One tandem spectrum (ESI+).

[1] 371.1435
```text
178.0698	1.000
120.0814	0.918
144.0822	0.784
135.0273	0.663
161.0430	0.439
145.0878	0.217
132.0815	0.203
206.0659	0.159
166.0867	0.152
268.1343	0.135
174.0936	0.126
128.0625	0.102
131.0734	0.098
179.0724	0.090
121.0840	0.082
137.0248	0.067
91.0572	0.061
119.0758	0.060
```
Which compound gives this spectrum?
Formula only (level 4): C20H22N2O3S, [M+H]+. RT = 5.7 min.
Assigned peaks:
- 268.1343 C17H18NO2+
- 206.0659 C11H12NOS+
- 178.0698 C10H12NS+
- 174.0936 C11H12NO+
- 166.0867 C9H12NO2+
- 161.0430 C10H9S+
- 144.0822 C10H10N+
- 137.0248 C7H5O3+
- 135.0273 C8H7S+
- 132.0815 C9H10N+
- 128.0625 C10H8+•
- 120.0814 C8H10N+
- 91.0572 C4H11S+

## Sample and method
Source given for the study: Homo sapiens
Instrument: maXis
Study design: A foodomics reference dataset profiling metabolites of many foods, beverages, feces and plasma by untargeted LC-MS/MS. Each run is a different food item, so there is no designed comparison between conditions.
Preparation in this study: Ethanol extraction of food, fecal and plasma samples; C18 reversed-phase UHPLC, positive polarity, Bruker maXis Impact qTOF LC-MS/MS.
Extract: ethanol
Method: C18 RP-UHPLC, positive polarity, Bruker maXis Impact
Material: pork.salami
Data set: CIAO C18-LC-MS/MS Positive Polarity
